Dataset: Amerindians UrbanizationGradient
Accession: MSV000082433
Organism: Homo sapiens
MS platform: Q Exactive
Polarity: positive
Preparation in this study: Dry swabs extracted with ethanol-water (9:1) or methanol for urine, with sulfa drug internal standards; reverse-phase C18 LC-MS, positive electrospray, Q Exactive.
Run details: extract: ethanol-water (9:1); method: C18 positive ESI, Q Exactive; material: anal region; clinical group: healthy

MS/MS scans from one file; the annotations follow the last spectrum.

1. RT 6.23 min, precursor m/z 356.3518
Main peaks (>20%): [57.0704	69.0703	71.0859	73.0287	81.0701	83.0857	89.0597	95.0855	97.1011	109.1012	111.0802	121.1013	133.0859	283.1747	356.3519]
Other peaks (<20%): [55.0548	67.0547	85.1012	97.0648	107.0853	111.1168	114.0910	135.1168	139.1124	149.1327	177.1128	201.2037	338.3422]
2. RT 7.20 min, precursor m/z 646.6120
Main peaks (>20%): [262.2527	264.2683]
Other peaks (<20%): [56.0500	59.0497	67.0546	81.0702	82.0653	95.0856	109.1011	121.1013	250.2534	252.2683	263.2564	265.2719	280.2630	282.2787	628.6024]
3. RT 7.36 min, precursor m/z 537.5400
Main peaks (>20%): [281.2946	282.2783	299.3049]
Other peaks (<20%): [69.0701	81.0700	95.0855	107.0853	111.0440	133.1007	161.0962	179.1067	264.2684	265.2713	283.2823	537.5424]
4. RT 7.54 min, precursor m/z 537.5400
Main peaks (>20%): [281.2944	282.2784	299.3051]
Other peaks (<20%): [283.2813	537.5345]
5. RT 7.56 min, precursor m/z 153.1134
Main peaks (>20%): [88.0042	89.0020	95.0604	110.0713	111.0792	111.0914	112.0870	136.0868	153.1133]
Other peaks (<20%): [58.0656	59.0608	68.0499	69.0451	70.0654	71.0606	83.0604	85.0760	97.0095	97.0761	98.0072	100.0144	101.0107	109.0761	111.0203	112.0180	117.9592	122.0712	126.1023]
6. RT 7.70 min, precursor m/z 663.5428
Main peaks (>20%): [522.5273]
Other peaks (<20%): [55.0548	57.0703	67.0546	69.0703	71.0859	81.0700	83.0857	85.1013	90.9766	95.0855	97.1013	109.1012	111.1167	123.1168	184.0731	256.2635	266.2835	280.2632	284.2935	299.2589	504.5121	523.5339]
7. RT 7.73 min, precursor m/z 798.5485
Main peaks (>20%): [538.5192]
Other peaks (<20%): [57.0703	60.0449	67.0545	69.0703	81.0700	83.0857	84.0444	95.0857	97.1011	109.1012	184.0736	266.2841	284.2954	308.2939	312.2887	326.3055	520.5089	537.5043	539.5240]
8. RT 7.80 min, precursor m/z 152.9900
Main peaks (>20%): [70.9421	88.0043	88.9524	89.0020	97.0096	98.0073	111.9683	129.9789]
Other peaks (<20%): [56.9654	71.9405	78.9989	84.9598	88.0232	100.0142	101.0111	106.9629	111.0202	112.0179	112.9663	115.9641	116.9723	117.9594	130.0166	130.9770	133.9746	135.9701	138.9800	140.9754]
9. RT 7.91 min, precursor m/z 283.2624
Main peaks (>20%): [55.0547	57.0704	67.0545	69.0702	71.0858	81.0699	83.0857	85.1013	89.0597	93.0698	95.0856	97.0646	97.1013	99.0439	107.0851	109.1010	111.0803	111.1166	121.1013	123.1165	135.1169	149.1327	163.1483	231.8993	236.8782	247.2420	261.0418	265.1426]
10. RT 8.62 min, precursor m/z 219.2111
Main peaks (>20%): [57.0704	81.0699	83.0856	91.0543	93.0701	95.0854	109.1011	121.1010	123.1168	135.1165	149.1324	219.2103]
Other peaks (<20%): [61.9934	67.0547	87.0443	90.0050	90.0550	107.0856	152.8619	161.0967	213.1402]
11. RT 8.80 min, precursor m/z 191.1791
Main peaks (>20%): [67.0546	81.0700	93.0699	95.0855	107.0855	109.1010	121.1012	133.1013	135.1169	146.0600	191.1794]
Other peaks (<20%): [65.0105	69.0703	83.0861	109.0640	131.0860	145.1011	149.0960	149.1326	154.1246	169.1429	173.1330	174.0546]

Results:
1 (356.3518): The ion is C22H46NO2+.
Assigned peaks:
  55.0548 = C4H7+
  57.0704 = C4H9+
  67.0547 = C5H7+
  69.0703 = C5H9+
  71.0859 = C5H11+
  73.0287 = C3H5O2+
  81.0701 = C6H9+
  83.0857 = C6H11+
  85.1012 = C6H13+
  95.0855 = C7H11+
  97.0648 = C6H9O+
  97.1011 = C7H13+
  107.0853 = C8H11+
  109.1012 = C8H13+
  111.0802 = C7H11O+
  111.1168 = C8H15+
  114.0910 = C6H12NO+
  135.1168 = C10H15+
  139.1124 = C9H15O+
  149.1327 = C11H17+
  338.3422 = C22H44NO+ loss of H2O
  356.3519 = precursor
2 (646.6120): Lipid: Cer 42:3;O2 (C42H79NO3, [M+H]+).
Assigned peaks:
  82.0653 = C5H8N+
  95.0856 = C7H11+
  250.2534 = C17H32N+
  252.2683 = C17H34N+
  262.2527 = C18H32N+
  264.2683 = C18H34N+
  280.2630 = C18H34NO+
  282.2787 = C18H36NO+
  628.6024 = C42H78NO2+ loss of H2O
3 (537.5400): No annotation.
4 (537.5400): Unknown.
5 (153.1134): The ion is C7H13N4+. Confidence 1.00.
Assigned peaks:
  58.0656 = C3H8N+ loss of C4H5N3
  59.0608 = C2H7N2+ loss of C5H6N2
  68.0499 = C4H6N+ loss of C3H7N3
  69.0451 = C3H5N2+ loss of C4H8N2
  70.0654 = C4H8N+ loss of C3H5N3
  71.0606 = C3H7N2+ loss of C4H6N2
  83.0604 = C4H7N2+ loss of C3H6N2
  85.0760 = C4H9N2+ loss of C3H4N2
  95.0604 = C5H7N2+ loss of C2H6N2
  97.0761 = C5H9N2+ loss of C2H4N2
  109.0761 = C6H9N2+ loss of CH4N2
  110.0713 = C5H8N3+ loss of C2H5N
  111.0914 = C6H11N2+ loss of CH2N2
  112.0870 = C5H10N3+ loss of C2H3N
  122.0712 = C6H8N3+ loss of CH5N
  126.1023 = C6H12N3+ loss of HCN
  136.0868 = C7H10N3+ loss of NH3
  153.1133 = precursor
6 (663.5428): Lipid PE-Cer 34:0;O2 (C36H75N2O6P, [M+H]+); chains and positions are not fixed. Confidence 0.94.
Assigned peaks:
  57.0703 = C4H9+
  67.0546 = C5H7+
  69.0703 = C5H9+
  71.0859 = C5H11+
  81.0700 = C6H9+
  83.0857 = C6H11+
  95.0855 = C7H11+
  97.1013 = C7H13+
  109.1012 = C8H13+
  266.2835 = C18H36N+
  299.2589 = C18H35O3+
  522.5273 = C34H68NO2+
7 (798.5485): Likely formula C40H80NO12P ([M+H]+, ion C40H81NO12P+). Confidence 0.94.
Assigned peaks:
  57.0703 = C4H9+
  60.0449 = C2H6NO+
  67.0545 = C5H7+
  69.0703 = C5H9+
  81.0700 = C6H9+
  83.0857 = C6H11+
  84.0444 = C4H6NO+
  95.0857 = C7H11+
  97.1011 = C7H13+
  109.1012 = C8H13+
  184.0736 = C5H15NO4P+
  266.2841 = C18H36N+
  308.2939 = C20H38NO+
  312.2887 = C19H38NO2+
  326.3055 = C20H40NO2+
  520.5089 = C34H66NO2+
  537.5043 = C38H65O+
  538.5192 = C34H68NO3+
8 (152.9900): Not annotated.
9 (283.2624): The ion is C18H35O2+. Confidence 1.00.
Assigned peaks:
  55.0547 = C4H7+
  57.0704 = C4H9+
  67.0545 = C5H7+
  69.0702 = C5H9+
  71.0858 = C5H11+
  81.0699 = C6H9+
  83.0857 = C6H11+
  85.1013 = C6H13+
  93.0698 = C7H9+
  95.0856 = C7H11+
  97.0646 = C6H9O+
  97.1013 = C7H13+
  99.0439 = C5H7O2+
  107.0851 = C8H11+
  109.1010 = C8H13+
  111.0803 = C7H11O+
  111.1166 = C8H15+
  123.1165 = C9H15+
  135.1169 = C10H15+
  149.1327 = C11H17+
  247.2420 = C18H31+ loss of 2 H2O
10 (219.2111): The ion is C16H27+. Confidence 0.99.
Assigned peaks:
  57.0704 = C4H9+
  67.0547 = C5H7+
  81.0699 = C6H9+
  83.0856 = C6H11+
  91.0543 = C7H7+
  93.0701 = C7H9+
  95.0854 = C7H11+
  107.0856 = C8H11+
  109.1011 = C8H13+
  123.1168 = C9H15+ loss of C7H12
  135.1165 = C10H15+ loss of C6H12
  149.1324 = C11H17+ loss of C5H10
  219.2103 = precursor
11 (191.1791): The ion is C14H23+. Confidence 1.00.
Assigned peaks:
  67.0546 = C5H7+
  69.0703 = C5H9+
  81.0700 = C6H9+
  83.0861 = C6H11+
  93.0699 = C7H9+ loss of C7H14
  95.0855 = C7H11+ loss of C7H12
  107.0855 = C8H11+ loss of C6H12
  109.1010 = C8H13+ loss of C6H10
  135.1169 = C10H15+ loss of C4H8
  149.1326 = C11H17+ loss of C3H6
  191.1794 = precursor
